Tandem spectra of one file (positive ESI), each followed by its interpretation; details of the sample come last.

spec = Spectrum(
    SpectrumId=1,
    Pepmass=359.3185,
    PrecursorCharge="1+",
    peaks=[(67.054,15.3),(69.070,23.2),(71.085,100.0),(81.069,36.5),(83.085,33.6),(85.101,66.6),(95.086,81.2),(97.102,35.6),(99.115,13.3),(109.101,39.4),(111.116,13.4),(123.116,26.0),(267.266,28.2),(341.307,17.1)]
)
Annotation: [M+H]+ of MG 18:0, C21H42O4; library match, given at the level the spectrum supports. Elutes at 1315 s.
Annotated peaks: 67.054 = C5H7+; 69.070 = C5H9+; 71.085 = C5H11+; 81.069 = C6H9+; 83.085 = C6H11+; 85.101 = C6H13+; 95.086 = C7H11+; 97.102 = C7H13+; 99.115 = C7H15+; 109.101 = C8H13+; 111.116 = C8H15+; 123.116 = C9H15+; 267.266 = C18H35O+; 341.307 = C21H41O3+

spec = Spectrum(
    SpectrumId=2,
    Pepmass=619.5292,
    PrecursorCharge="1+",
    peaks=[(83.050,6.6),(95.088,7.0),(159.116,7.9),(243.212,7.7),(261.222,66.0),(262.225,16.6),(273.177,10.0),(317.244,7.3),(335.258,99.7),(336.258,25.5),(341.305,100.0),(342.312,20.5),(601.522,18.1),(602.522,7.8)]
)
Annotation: C39H71O5+; most likely C39H70O5 as [M+H]+. No structure assigned. Likely class: Glycerolipids. (p = 0.93). Elutes at 1427 s.
Annotated peaks: 83.050 = C5H7O+; 159.116 = C12H15+; 243.212 = C18H27+; 261.222 = C18H29O+; 317.244 = C21H33O2+; 335.258 = C21H35O3+; 341.305 = C21H41O3+; 601.522 = C39H69O4+

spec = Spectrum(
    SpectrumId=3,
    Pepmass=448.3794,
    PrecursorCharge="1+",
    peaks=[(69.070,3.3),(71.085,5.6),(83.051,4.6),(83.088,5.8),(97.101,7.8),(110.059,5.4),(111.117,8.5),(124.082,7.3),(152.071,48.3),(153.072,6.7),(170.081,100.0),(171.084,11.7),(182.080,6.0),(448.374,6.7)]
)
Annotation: Composition C28H50NO3+; not identified further. (p = 0.95). Elutes at 1462 s.
Annotated peaks: 71.085 = C5H11+; 97.101 = C7H13+; 110.059 = C6H8NO+; 111.117 = C8H15+; 152.071 = C8H10NO2+; 170.081 = C8H12NO3+; 182.080 = C9H12NO3+; 448.374 = precursor

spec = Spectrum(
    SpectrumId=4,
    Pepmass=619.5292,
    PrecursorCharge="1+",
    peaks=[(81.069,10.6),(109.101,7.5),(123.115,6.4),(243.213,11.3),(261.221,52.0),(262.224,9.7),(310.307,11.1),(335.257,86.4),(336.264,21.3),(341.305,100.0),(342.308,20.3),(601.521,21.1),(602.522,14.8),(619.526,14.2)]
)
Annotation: C39H71O5+; most likely C39H70O5 as [M+H]+. No structure assigned. (p = 0.96). Elutes at 1340 s.
Annotated peaks: 81.069 = C6H9+; 109.101 = C8H13+; 123.115 = C9H15+; 261.221 = C18H29O+; 335.257 = C21H35O3+; 341.305 = C21H41O3+; 601.521 = C39H69O4+; 619.526 = precursor

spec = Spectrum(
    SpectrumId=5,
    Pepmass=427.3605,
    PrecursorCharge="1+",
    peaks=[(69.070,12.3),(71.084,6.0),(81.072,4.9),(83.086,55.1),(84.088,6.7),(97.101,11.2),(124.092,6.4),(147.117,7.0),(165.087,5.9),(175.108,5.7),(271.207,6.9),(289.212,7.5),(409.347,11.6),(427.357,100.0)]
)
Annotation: Best ion formula, uncertain: C29H47O2+. (p = 0.66). Elutes at 1432 s.
Annotated peaks: 69.070 = C5H9+; 71.084 = C5H11+; 83.086 = C6H11+; 97.101 = C7H13+; 147.117 = C11H15+; 271.207 = C19H27O+; 409.347 = C29H45O+; 427.357 = precursor

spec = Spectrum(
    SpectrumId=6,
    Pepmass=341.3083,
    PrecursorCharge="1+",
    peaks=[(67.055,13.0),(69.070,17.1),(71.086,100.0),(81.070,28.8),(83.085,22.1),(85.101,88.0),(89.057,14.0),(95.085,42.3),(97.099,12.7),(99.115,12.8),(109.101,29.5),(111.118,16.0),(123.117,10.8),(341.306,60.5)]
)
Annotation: Composition C21H41O3+; not identified further. Likely class: Glycerolipids. (p = 1.00) May be an in-source fragment of scan 1. Elutes at 1318 s.
Annotated peaks: 67.055 = C5H7+; 69.070 = C5H9+; 71.086 = C5H11+; 81.070 = C6H9+; 83.085 = C6H11+; 85.101 = C6H13+; 95.085 = C7H11+; 109.101 = C8H13+; 123.117 = C9H15+; 341.306 = precursor

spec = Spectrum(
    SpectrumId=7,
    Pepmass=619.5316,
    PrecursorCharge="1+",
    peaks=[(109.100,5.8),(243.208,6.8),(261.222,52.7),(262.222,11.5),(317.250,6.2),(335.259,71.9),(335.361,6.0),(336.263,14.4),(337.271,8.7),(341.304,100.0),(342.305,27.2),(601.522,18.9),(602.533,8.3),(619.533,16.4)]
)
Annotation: C39H71O5+; most likely C39H70O5 as [M+H]+. No structure assigned. (p = 0.95). Elutes at 1391 s.
Annotated peaks: 109.100 = C8H13+; 243.208 = C18H27+; 261.222 = C18H29O+; 335.259 = C21H35O3+; 337.271 = C21H37O3+; 341.304 = C21H41O3+; 601.522 = C39H69O4+; 619.533 = precursor

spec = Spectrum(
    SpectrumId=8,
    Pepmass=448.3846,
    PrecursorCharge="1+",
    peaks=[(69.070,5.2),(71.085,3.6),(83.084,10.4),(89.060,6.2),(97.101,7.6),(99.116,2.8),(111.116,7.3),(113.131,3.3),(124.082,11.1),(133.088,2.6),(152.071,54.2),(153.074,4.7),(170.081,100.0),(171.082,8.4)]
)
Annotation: Composition C28H50NO3+; not identified further. (p = 0.95). Elutes at 1461 s.
Annotated peaks: 69.070 = C5H9+; 83.084 = C6H11+; 97.101 = C7H13+; 111.116 = C8H15+; 152.071 = C8H10NO2+; 170.081 = C8H12NO3+

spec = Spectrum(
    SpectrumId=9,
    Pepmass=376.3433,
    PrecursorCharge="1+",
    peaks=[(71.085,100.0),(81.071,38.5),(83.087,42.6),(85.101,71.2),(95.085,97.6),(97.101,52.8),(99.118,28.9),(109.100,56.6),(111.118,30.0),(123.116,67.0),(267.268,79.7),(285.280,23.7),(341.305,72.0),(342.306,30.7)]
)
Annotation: C21H42O4, [M+NH4]+: MG 18:0 or an isomer (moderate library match). (monoacylglycerol). Elutes at 1322 s.
Annotated peaks: 71.085 = C5H11+; 83.087 = C6H11+; 85.101 = C6H13+; 95.085 = C7H11+; 97.101 = C7H13+; 99.118 = C7H15+; 109.100 = C8H13+; 111.118 = C8H15+; 123.116 = C9H15+; 267.268 = C18H35O+; 285.280 = C18H37O2+; 341.305 = C21H41O3+

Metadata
Organisms in the study include: Myoporeae, Eremophila, Bontia daphnoides, Myoporum
Instrument: micrOTOF-Q II
Material: leaf extract
Dataset: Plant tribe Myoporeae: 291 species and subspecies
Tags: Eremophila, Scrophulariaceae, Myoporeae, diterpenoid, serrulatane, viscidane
